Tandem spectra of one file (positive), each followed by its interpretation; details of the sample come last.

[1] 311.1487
# high (> 40 %)
203.106 [C13H15O2+ (C3H8O4 lost)]	251.127 [C14H19O4+ (C2H4O2 lost)]
# mid (10–40 %)
111.080 [C7H11O+]	139.039 [C7H7O3+ (C9H16O3 lost)]	141.054 [C7H9O3+ (C9H14O3 lost)]	181.086 [C10H13O3+ (C6H10O3 lost)]	209.117 [C12H17O3+ (C4H6O3 lost)]	233.117 [C14H17O3+ (C2H6O3 lost)]	265.107 [C14H17O5+ (C2H6O lost)]
# low (≤ 10 %)
173.096 [C12H13O+ (C4H10O5 lost)]	204.110	205.122 [C13H17O2+ (C3H6O4 lost)]	208.109	252.131
What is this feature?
Ion C16H23O6+, likely [M+H]+ of C16H22O6; structure open. Confidence 0.98. Retention 4.3 min.

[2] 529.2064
# high (> 40 %)
139.039 [C7H7O3+]	203.106 [C13H15O2+]	265.107 [C14H17O5+]
# mid (10–40 %)
247.096 [C14H15O4+]
# low (≤ 10 %)
83.049 [C5H7O+]	135.044 [C8H7O2+]	177.091	191.106 [C12H15O2+]	204.110	219.101 [C13H15O3+]	266.110
Best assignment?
Ion formula C28H33O10+; adduct and structure open. Confidence 0.99. Retention 4.3 min.

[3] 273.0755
# high (> 40 %)
273.076 [C15H13O5+ (precursor)]
# mid (10–40 %)
227.070 [C14H11O3+ (CH2O2 lost)]	255.065 [C15H11O4+ (H2O lost)]
# low (≤ 10 %)
167.064	199.075 [C13H11O2+ (C2H2O3 lost)]	203.070 [C12H11O3+ (C3H2O2 lost)]	213.054	217.085 [C13H13O3+ (C2O2 lost)]	231.065 [C13H11O4+ (C2H2O lost)]	241.049	245.081 [C14H13O4+ (CO lost)]	256.068	258.052
Identity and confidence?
Ion formula C15H13O5+; adduct and structure open. Confidence 1.00. Retention 4.1 min.

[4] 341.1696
# high (> 40 %)
168.102 [C9H14NO2+ (C7H11NO4 lost)]	267.170 [C14H23N2O3+ (C2H2O3 lost)]	295.165 [C15H23N2O4+ (CH2O2 lost)]	313.175 [C15H25N2O5+ (CO lost)]	341.170 [C16H25N2O6+ (precursor)]
# mid (10–40 %)
84.081 [C5H10N+]	120.081 [C8H10N+]	194.117 [C11H16NO2+ (C5H9NO4 lost)]	323.159 [C16H23N2O5+ (H2O lost)]
# low (≤ 10 %)
184.133 [C10H18NO2+ (C6H7NO4 lost)]	195.121	249.160 [C14H21N2O2+ (C2H4O4 lost)]	268.174	314.179
Annotation?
Ion C16H25N2O6+, likely [M+H]+ of C16H24N2O6; structure open. Confidence 0.85. Retention 4.2 min.

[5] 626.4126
# high (> 40 %)
100.112 [C6H14N+]	194.117 [C11H16NO2+]	495.353 [C26H47N4O5+ (C5H9NO3 lost)]	523.348 [C27H47N4O6+ (C4H9NO2 lost)]
# mid (10–40 %)
186.112 [C9H16NO3+]	199.144 [C10H19N2O2+]	212.128 [C11H18NO3+]	217.154 [C10H21N2O3+]	255.170 [C13H23N2O3+]	283.165 [C14H23N2O4+]	368.253 [C19H34N3O4+]	524.351
# low (≤ 10 %)
70.065 [C4H8N+]	496.356
Annotation?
Ion C31H56N5O8+, likely [M+H]+ of C31H55N5O8; structure open. Confidence 0.95. Retention 4.3 min.

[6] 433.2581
# high (> 40 %)
85.065 [C5H9O+]	95.085 [C7H11+]	107.085 [C8H11+]	113.096 [C7H13O+]	137.096 [C9H13O+]	379.227 [C25H31O3+ (3 H2O lost)]	397.237 [C25H33O4+ (2 H2O lost)]	415.247 [C25H35O5+ (H2O lost)]	433.259 [C25H37O6+ (precursor)]
# mid (10–40 %)
81.070 [C6H9+]	109.065 [C7H9O+]	165.091 [C10H13O2+]	289.143 [C17H21O4+ (C8H16O2 lost)]	289.180 [C18H25O3+ (C7H12O3 lost)]
What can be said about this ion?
Formula only (level 4): ion C25H37O6+; adduct uncertain. Retention 4.2 min.

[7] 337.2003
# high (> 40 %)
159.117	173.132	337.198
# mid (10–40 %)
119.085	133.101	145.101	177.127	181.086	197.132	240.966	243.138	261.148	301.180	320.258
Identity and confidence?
Unassigned. Retention 4.1 min.

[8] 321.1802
# high (> 40 %)
86.096 [C5H12N+]	120.081 [C8H10N+]	128.107 [C7H14NO+ (C10H11NO3 lost)]	166.086 [C9H12NO2+ (C8H13NO2 lost)]
# mid (10–40 %)
156.102 [C8H14NO2+ (C9H11NO2 lost)]
# low (≤ 10 %)
129.110	145.101 [C11H13+ (C6H12N2O4 lost)]	151.039 [C8H7O3+ (C9H18N2O lost)]	159.117	161.096 [C11H13O+ (C6H12N2O3 lost)]	163.112 [C11H15O+ (C6H10N2O3 lost)]	167.090	203.143	303.086
Annotation?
Ion C17H25N2O4+, likely [M+H]+ of C17H24N2O4; structure open. Likely class: Carboxylic acids and derivatives. Confidence 0.99. Retention 4.2 min.
Ranked candidates for C17H24N2O4 [M+H]+: CC(=O)NC(CC(C)C)C(=O)NC(Cc1ccccc1)C(=O)O 0.20; CCC(C)C(NC(C)=O)C(=O)NC(Cc1ccccc1)C(=O)O (in silico) 0.16; not listed 0.64

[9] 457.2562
# high (> 40 %)
457.255 [C25H38NaO6+ (precursor)]
# mid (10–40 %)
191.068 [C9H12NaO3+]	192.075
# low (≤ 10 %)
71.049 [C4H7O+]	123.080 [C8H11O+]	173.096 [C12H13O+]	177.089 [C9H14NaO2+]	178.096	301.141 [C16H22NaO4+ (C9H16O2 lost)]	302.148 [C16H23NaO4+•]	315.155 [C17H24NaO4+ (C8H14O2 lost)]	397.125	421.233	439.243
What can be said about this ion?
Ion C25H38NaO6+, likely [M+Na]+ of C25H38O6; structure open. Confidence 0.94. Retention 4.3 min.

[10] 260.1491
# high (> 40 %)
183.101 [C10H15O3+ (C2H7NO2 lost)]
# mid (10–40 %)
113.023 [C5H5O3+ (C7H17NO2 lost)]
# low (≤ 10 %)
85.028 [C4H5O2+ (C8H17NO3 lost)]	165.091 [C10H13O2+ (C2H9NO3 lost)]	184.105
Annotation?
Ion C12H22NO5+, likely [M+NH4]+ of C12H18O5; structure open. Confidence 0.98. Retention 4.2 min.

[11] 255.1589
# high (> 40 %)
167.070 [C9H11O3+ (C5H12O lost)]	183.102 [C10H15O3+ (C4H8O lost)]	237.148 [C14H21O3+ (H2O lost)]
# mid (10–40 %)
69.070 [C5H9+ (C9H14O4 lost)]	81.070 [C6H9+ (C8H14O4 lost)]	85.065 [C5H9O+ (C9H14O3 lost)]	95.085 [C7H11+ (C7H12O4 lost)]	97.065 [C6H9O+ (C8H14O3 lost)]	99.044 [C5H7O2+ (C9H16O2 lost)]	123.080 [C8H11O+ (C6H12O3 lost)]	139.039 [C7H7O3+ (C7H16O lost)]	139.075 [C8H11O2+ (C6H12O2 lost)]	169.086 [C9H13O3+ (C5H10O lost)]	240.042
What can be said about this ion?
Ion formula C14H23O4+; adduct and structure open. Confidence 1.00. Retention 4.2 min.

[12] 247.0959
# high (> 40 %)
139.039 [C7H7O3+ (C7H8O lost)]	247.096 [C14H15O4+ (precursor)]
# mid (10–40 %)
83.049 [C5H7O+ (C9H8O3 lost)]	135.044 [C8H7O2+ (C6H8O2 lost)]	159.080 [C11H11O+ (C3H4O3 lost)]	188.987	206.013	219.101 [C13H15O3+ (CO lost)]
# low (≤ 10 %)
131.085 [C10H11+ (C4H4O4 lost)]	163.111 [C11H15O+ (C3O3 lost)]	187.075 [C12H11O2+ (C2H4O2 lost)]	191.106 [C12H15O2+ (C2O2 lost)]	203.106 [C13H15O2+ (CO2 lost)]	215.070 [C13H11O3+ (CH4O lost)]
Which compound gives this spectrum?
Ion formula C14H15O4+; adduct and structure open. Confidence 1.00. Retention 4.3 min.

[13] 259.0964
# high (> 40 %)
259.096 [C15H15O4+ (precursor)]
# mid (10–40 %)
109.028 [C6H5O2+ (C9H10O2 lost)]	177.054 [C10H9O3+ (C5H6O lost)]	213.091 [C14H13O2+ (CH2O2 lost)]	241.086 [C15H13O3+ (H2O lost)]
# low (≤ 10 %)
105.033 [C7H5O+ (C8H10O3 lost)]	123.044 [C7H7O2+ (C8H8O2 lost)]	137.060 [C8H9O2+ (C7H6O2 lost)]	181.064 [C13H9O+ (C2H6O3 lost)]	183.101	198.067 [C13H10O2+•]	199.075 [C13H11O2+ (C2H4O2 lost)]	227.070 [C14H11O3+ (CH4O lost)]	231.101 [C14H15O3+ (CO lost)]
Identity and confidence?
Ion C15H15O4+, likely [M+H]+ of C15H14O4; structure open. Confidence 0.94. Retention 4.1 min.

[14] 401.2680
# high (> 40 %)
81.070 [C6H9+]	93.070 [C7H9+]	95.085 [C7H11+]	105.070 [C8H9+]	107.085 [C8H11+]	109.101 [C8H13+]	119.085 [C9H11+]	121.101	133.101 [C10H13+]	147.117 [C11H15+]	159.117 [C12H15+]	365.247 [C25H33O2+ (2 H2O lost)]	383.257 [C25H35O3+ (H2O lost)]	401.268 [C25H37O4+ (precursor)]
Annotation?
Ion formula C25H37O4+; adduct and structure open. Confidence 1.00. Retention 4.2 min.

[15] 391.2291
# high (> 40 %)
177.088 [C7H9N6+]	207.099 [C8H11N6O+ (C7H20O5 lost)]
# mid (10–40 %)
149.023	258.112	283.151
# low (≤ 10 %)
57.070	71.085	167.034	178.092	208.102	253.140	332.149
Annotation?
Level 3: C15H30N6O6 | [M+H]+ | Hexa(methoxymethyl)melamine or isomer | COCN(COC)c1nc(N(COC)COC)nc(N(COC)COC)n1. Retention 4.4 min.

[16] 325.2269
# high (> 40 %)
86.096 [C5H12N+]	91.054 [C7H7+ benzyl/tropylium]	325.227 [C21H29N2O+ (precursor)]
# mid (10–40 %)
84.081 [C5H10N+]	233.165 [C14H21N2O+ (C7H8 lost)]
# low (≤ 10 %)
234.168	289.180
Best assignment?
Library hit: Denatonium; C21H29N2O; [M]+; CC[N+](CC)(CC(=O)Nc1c(C)cccc1C)Cc1ccccc1. Retention 4.2 min.

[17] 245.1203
# high (> 40 %)
127.057 [C7H11S+ (C5H10O3 lost)]	133.101 [C10H13+ (C2H8O3S lost)]	165.073 [C10H13S+ (C2H8O3 lost)]	167.089 [C10H15S+ (C2H6O3 lost)]	227.110 [C12H19O2S+ (H2O lost)]	245.120 [C12H21O3S+ (precursor)]
# mid (10–40 %)
70.065	85.011 [C4H5S+ (C8H16O3 lost)]	93.070 [C7H9+ (C5H12O3S lost)]	97.011 [C5H5S+ (C7H16O3 lost)]	105.070 [C8H9+ (C4H12O3S lost)]	123.026 [C7H7S+ (C5H14O3 lost)]	130.086	209.099 [C12H17OS+ (2 H2O lost)]
What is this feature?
Precursor ion composition C12H21O3S+; no structure assigned. Retention 4.1 min.

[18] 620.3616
# high (> 40 %)
620.361 [C29H51N5NaO8+ (precursor)]
# mid (10–40 %)
506.294 [C23H41N5NaO6+ (C6H10O2 lost)]
# low (≤ 10 %)
86.096 [C5H12N+]	184.133 [C10H18NO2+]	197.089 [C7H14N2NaO3+]	212.128 [C11H18NO3+]	305.183 [C15H26N2NaO3+]	310.173 [C13H25N3NaO4+]	351.188	364.220	394.193	446.261	507.283	534.289 [C24H41N5NaO7+ (C5H10O lost)]
Which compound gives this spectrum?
Ion C29H51N5NaO8+, likely [M+Na]+ of C29H51N5O8; structure open. Likely class: Peptidomimetics. Confidence 0.97. Retention 4.2 min.

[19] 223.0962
# high (> 40 %)
111.044 [C6H7O2+ (C6H8O2 lost)]	181.086 [C10H13O3+ (C2H2O lost)]	223.096 [C12H15O4+ (precursor)]
# mid (10–40 %)
145.065 [C10H9O+ (C2H6O3 lost)]	149.096 [C10H13O+ (C2H2O3 lost)]	183.101	205.085 [C12H13O3+ (H2O lost)]
# low (≤ 10 %)
117.070 [C9H9+ (C3H6O4 lost)]	119.085 [C9H11+ (C3H4O4 lost)]	135.080 [C9H11O+ (C3H4O3 lost)]	147.080 [C10H11O+ (C2H4O3 lost)]	163.075 [C10H11O2+ (C2H4O2 lost)]	182.090	191.070 [C11H11O3+ (CH4O lost)]
Best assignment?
Ion formula C12H15O4+; adduct and structure open. Confidence 1.00. Retention 4.3 min.

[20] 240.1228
# high (> 40 %)
198.112 [C10H16NO3+ (C2H2O lost)]
# mid (10–40 %)
79.054 [C6H7+ (C6H11NO4 lost)]	117.070 [C9H9+ (C3H9NO4 lost)]	135.080 [C9H11O+ (C3H7NO3 lost)]	145.065 [C10H9O+ (C2H9NO3 lost)]	153.091 [C9H13O2+ (C3H5NO2 lost)]	163.075 [C10H11O2+ (C2H7NO2 lost)]	199.115
# low (≤ 10 %)
83.013 [C4H3O2+ (C8H15NO2 lost)]	97.028 [C5H5O2+ (C7H13NO2 lost)]	137.060 [C8H9O2+ (C4H9NO2 lost)]	142.050 [C6H8NO3+ (C6H10O lost)]	181.086 [C10H13O3+ (C2H5NO lost)]	240.123 [C12H18NO4+ (precursor)]
Identity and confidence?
Ion C12H18NO4+, likely [M+H]+ of C12H17NO4; structure open. Confidence 0.92. Retention 4.3 min.

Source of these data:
Organism: Alternaria
MS platform: Q Exactive
Preparation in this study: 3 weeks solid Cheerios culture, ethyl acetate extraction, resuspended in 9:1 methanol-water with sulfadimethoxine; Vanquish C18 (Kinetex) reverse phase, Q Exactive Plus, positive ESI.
Extract: ethyl acetate
Method: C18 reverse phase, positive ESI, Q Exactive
Time: 3 weeks
Material: fungal culture extract
Data set: Chemical and Genetic Fungal Diversity
Accession: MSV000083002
